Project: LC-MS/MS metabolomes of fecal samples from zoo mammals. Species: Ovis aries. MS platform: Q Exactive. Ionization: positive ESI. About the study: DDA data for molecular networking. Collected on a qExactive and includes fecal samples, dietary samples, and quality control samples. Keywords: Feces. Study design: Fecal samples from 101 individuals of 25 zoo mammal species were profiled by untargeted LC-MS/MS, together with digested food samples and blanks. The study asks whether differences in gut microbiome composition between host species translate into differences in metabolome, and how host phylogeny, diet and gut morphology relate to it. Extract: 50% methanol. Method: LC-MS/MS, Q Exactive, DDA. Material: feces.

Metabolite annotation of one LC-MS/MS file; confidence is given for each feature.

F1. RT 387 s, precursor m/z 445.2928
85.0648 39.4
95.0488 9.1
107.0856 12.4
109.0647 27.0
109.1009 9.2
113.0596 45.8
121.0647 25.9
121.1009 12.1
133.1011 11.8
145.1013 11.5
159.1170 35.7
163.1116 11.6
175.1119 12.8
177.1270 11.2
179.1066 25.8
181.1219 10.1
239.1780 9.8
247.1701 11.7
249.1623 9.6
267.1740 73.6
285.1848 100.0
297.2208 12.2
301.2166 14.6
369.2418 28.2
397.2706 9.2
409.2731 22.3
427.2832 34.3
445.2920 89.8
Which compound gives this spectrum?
Unknown.

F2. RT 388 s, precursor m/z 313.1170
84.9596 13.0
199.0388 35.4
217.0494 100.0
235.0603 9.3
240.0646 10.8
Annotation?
Formula only (level 4): C17H16N2O4, [M+H]+.
Peaks:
- 240.0646 C14H10NO3+ (C3H7NO lost)
- 217.0494 C12H9O4+ (C5H8N2 lost)
- 199.0388 C12H7O3+

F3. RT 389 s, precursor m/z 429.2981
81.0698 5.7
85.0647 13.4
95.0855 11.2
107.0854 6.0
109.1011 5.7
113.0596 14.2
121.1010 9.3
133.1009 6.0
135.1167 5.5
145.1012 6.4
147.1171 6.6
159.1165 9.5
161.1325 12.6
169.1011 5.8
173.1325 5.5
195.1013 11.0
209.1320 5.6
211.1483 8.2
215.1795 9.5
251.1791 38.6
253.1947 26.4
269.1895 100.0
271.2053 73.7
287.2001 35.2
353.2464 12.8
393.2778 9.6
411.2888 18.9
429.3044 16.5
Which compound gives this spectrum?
Ion formula C27H41O4+; adduct and structure open. Class: Steroids and steroid derivatives. (p = 1.00).
Peaks:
- 429.3044 precursor
- 411.2888 C27H39O3+ (H2O lost)
- 393.2778 C27H37O2+ (2 H2O lost)
- 353.2464 C24H33O2+ (C3H8O2 lost)
- 287.2001 C19H27O2+
- 271.2053 C19H27O+
- 269.1895 C19H25O+
- 253.1947 C19H25+
- 251.1791 C19H23+
- 215.1795 C16H23+
- 211.1483 C16H19+
- 209.1320 C16H17+
- 195.1013 C11H15O3+
- 173.1325 C13H17+
- 169.1011 C13H13+
- 161.1325 C12H17+
- 159.1165 C12H15+
- 147.1171 C11H15+
- 145.1012 C11H13+
- 135.1167 C10H15+
- 133.1009 C10H13+
- 121.1010 C9H13+
- 113.0596 C6H9O2+
- 109.1011 C8H13+
- 107.0854 C8H11+
- 95.0855 C7H11+
- 85.0647 C5H9O+
- 81.0698 C6H9+

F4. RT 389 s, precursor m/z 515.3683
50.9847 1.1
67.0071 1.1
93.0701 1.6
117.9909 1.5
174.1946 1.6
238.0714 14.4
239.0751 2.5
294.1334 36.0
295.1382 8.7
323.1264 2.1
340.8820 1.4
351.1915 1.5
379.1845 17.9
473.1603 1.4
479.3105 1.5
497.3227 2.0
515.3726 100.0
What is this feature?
No confident match or formula.

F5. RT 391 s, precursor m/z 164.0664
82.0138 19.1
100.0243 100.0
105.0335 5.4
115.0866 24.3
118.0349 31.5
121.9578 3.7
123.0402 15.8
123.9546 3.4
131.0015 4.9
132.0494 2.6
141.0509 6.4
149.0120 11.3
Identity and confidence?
Unassigned.

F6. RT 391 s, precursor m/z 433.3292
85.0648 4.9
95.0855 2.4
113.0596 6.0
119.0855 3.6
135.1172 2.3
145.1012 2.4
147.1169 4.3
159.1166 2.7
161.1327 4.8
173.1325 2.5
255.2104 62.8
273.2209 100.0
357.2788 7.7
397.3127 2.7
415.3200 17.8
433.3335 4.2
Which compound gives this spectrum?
Ion formula C27H45O4+; adduct and structure open. (p = 1.00).
Peaks:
- 433.3335 precursor
- 415.3200 C27H43O3+ (H2O lost)
- 357.2788 C24H37O2+ (C3H8O2 lost)
- 273.2209 C19H29O+
- 255.2104 C19H27+
- 161.1327 C12H17+
- 147.1169 C11H15+
- 113.0596 C6H9O2+
- 85.0648 C5H9O+

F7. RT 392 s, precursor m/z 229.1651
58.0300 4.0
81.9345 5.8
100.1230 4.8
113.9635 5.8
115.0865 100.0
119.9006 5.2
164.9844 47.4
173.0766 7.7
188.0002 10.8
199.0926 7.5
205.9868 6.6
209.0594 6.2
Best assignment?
Ion formula C10H21N4O2+; adduct and structure open. (p = 0.99).
Peaks:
- 115.0865 C5H11N2O+

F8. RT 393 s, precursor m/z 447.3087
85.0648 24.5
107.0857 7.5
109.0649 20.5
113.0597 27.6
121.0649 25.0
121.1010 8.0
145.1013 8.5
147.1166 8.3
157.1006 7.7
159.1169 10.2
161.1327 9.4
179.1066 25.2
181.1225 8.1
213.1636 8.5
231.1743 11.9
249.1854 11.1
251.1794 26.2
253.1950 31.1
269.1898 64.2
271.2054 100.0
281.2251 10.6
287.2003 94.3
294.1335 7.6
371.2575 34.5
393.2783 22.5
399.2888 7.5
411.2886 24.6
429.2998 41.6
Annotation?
Ion formula C27H43O5+; adduct and structure open. (p = 1.00).
Peaks:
- 429.2998 C27H41O4+ (H2O lost)
- 411.2886 C27H39O3+ (2 H2O lost)
- 399.2888 C26H39O3+ (CH4O2 lost)
- 393.2783 C27H37O2+ (3 H2O lost)
- 371.2575 C24H35O3+ (C3H8O2 lost)
- 287.2003 C19H27O2+
- 271.2054 C19H27O+
- 269.1898 C19H25O+
- 253.1950 C19H25+
- 249.1854 C16H25O2+
- 231.1743 C16H23O+
- 213.1636 C16H21+
- 181.1225 C11H17O2+
- 179.1066 C11H15O2+
- 161.1327 C12H17+
- 159.1169 C12H15+
- 157.1006 C12H13+
- 147.1166 C11H15+
- 145.1013 C11H13+
- 121.1010 C9H13+
- 121.0649 C8H9O+
- 113.0597 C6H9O2+
- 109.0649 C7H9O+
- 107.0857 C8H11+
- 85.0648 C5H9O+

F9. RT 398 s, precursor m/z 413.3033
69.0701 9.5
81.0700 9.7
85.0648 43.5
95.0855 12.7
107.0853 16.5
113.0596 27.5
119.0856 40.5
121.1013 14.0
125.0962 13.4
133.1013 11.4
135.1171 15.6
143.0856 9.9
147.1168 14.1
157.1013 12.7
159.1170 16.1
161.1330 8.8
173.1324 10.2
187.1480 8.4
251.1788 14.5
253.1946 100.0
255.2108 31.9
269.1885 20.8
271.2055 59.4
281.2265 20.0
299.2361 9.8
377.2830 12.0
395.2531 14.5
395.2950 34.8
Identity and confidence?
Ion formula C27H41O3+; adduct and structure open. Class: Steroids and steroid derivatives. (p = 0.99).
Peaks:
- 395.2950 C27H39O2+ (H2O lost)
- 377.2830 C27H37O+ (2 H2O lost)
- 299.2361 C21H31O+
- 281.2265 C21H29+
- 271.2055 C19H27O+
- 255.2108 C19H27+
- 253.1946 C19H25+
- 251.1788 C19H23+
- 187.1480 C14H19+
- 173.1324 C13H17+
- 161.1330 C12H17+
- 159.1170 C12H15+
- 157.1013 C12H13+
- 147.1168 C11H15+
- 143.0856 C11H11+
- 135.1171 C10H15+
- 133.1013 C10H13+
- 125.0962 C8H13O+
- 121.1013 C9H13+
- 119.0856 C9H11+
- 113.0596 C6H9O2+
- 107.0853 C8H11+
- 95.0855 C7H11+
- 85.0648 C5H9O+
- 81.0700 C6H9+
- 69.0701 C5H9+

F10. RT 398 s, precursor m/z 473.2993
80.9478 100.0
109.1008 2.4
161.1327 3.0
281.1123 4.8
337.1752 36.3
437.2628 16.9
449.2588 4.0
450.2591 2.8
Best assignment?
No confident match or formula.

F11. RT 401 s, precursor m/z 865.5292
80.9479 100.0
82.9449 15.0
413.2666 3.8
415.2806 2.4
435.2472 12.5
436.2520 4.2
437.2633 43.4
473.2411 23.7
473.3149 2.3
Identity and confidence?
Unknown.

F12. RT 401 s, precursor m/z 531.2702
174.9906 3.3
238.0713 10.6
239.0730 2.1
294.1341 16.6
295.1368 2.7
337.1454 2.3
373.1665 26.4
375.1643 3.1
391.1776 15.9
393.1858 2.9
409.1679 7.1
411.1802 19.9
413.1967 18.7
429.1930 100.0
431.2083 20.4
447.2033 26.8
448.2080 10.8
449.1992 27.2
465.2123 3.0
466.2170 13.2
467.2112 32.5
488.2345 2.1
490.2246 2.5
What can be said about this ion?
No annotation.

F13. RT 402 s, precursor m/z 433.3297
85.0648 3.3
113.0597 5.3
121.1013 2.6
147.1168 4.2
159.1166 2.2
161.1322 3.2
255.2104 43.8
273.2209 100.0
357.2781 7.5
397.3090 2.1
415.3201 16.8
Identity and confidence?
Ion formula C27H45O4+; adduct and structure open. (p = 1.00).
Peaks:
- 415.3201 C27H43O3+ (H2O lost)
- 357.2781 C24H37O2+ (C3H8O2 lost)
- 273.2209 C19H29O+
- 255.2104 C19H27+
- 147.1168 C11H15+
- 113.0597 C6H9O2+

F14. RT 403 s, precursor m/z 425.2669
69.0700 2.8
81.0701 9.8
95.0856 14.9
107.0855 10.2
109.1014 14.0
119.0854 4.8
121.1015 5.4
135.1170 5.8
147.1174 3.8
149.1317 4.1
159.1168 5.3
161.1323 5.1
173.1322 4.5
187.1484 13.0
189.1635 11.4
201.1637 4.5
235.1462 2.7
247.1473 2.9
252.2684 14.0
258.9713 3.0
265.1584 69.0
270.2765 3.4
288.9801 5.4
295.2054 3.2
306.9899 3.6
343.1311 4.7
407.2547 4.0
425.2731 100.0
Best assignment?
Unknown.

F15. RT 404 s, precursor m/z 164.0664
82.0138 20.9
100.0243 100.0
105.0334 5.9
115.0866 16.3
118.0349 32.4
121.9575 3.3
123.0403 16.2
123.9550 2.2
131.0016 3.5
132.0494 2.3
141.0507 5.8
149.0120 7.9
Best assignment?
No confident match or formula.

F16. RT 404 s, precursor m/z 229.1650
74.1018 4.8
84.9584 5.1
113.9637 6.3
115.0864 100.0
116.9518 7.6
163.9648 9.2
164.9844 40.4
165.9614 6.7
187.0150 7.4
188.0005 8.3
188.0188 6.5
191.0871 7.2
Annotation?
Ion formula C10H21N4O2+; adduct and structure open. (p = 0.99).
Peaks:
- 115.0864 C5H11N2O+

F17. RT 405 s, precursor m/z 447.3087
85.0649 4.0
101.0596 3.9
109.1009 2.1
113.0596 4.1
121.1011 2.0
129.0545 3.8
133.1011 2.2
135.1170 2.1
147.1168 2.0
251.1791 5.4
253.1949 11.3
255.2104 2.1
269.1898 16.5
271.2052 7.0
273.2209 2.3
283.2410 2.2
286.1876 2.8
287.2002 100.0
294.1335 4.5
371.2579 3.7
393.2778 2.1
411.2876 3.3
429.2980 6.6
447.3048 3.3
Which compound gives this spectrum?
Ion formula C27H43O5+; adduct and structure open. Class: Steroids and steroid derivatives. (p = 1.00).
Peaks:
- 287.2002 C19H27O2+
- 271.2052 C19H27O+
- 269.1898 C19H25O+
- 253.1949 C19H25+
- 113.0596 C6H9O2+
- 85.0649 C5H9O+

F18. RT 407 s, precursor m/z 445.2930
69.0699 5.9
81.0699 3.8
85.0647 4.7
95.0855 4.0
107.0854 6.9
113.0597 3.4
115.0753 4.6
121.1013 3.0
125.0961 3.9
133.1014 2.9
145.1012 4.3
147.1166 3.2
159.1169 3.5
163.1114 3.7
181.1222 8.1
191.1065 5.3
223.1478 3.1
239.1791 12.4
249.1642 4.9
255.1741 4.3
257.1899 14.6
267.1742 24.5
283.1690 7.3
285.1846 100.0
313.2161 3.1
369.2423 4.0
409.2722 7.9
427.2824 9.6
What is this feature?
Ion formula C27H41O5+; adduct and structure open. (p = 1.00).
Peaks:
- 409.2722 C27H37O3+ (2 H2O lost)
- 369.2423 C24H33O3+ (C3H8O2 lost)
- 285.1846 C19H25O2+
- 283.1690 C19H23O2+
- 267.1742 C19H23O+
- 257.1899 C18H25O+
- 255.1741 C18H23O+
- 239.1791 C18H23+
- 191.1065 C12H15O2+
- 181.1222 C11H17O2+
- 145.1012 C11H13+
- 115.0753 C6H11O2+
- 107.0854 C8H11+
- 95.0855 C7H11+
- 85.0647 C5H9O+
- 69.0699 C5H9+

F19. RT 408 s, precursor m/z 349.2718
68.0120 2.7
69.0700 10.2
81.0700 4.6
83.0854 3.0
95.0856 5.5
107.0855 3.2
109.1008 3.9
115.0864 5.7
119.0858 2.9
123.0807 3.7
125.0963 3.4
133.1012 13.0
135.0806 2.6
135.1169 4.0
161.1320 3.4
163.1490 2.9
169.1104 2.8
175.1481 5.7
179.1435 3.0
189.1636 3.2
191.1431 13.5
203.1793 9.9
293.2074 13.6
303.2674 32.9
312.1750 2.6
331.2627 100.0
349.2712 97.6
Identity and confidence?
Unknown.

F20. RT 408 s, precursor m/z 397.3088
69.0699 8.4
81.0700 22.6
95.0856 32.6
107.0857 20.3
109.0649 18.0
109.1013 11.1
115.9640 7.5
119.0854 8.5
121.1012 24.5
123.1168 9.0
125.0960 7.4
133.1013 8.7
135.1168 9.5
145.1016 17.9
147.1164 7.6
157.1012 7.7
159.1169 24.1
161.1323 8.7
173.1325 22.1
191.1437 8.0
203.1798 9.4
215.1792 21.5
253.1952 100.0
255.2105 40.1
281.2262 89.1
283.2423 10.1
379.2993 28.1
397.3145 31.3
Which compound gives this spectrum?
Ion formula C27H41O2+; adduct and structure open. Class: Steroids and steroid derivatives. May be an in-source fragment. (p = 1.00).
Peaks:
- 397.3145 precursor
- 379.2993 C27H39O+ (H2O lost)
- 283.2423 C21H31+
- 281.2262 C21H29+
- 255.2105 C19H27+
- 253.1952 C19H25+
- 215.1792 C16H23+
- 203.1798 C15H23+
- 191.1437 C13H19O+
- 173.1325 C13H17+
- 161.1323 C12H17+
- 159.1169 C12H15+
- 157.1012 C12H13+
- 147.1164 C11H15+
- 145.1016 C11H13+
- 135.1168 C10H15+
- 133.1013 C10H13+
- 125.0960 C8H13O+
- 123.1168 C9H15+
- 121.1012 C9H13+
- 119.0854 C9H11+
- 109.1013 C8H13+
- 109.0649 C7H9O+
- 107.0857 C8H11+
- 95.0856 C7H11+
- 81.0700 C6H9+
- 69.0699 C5H9+
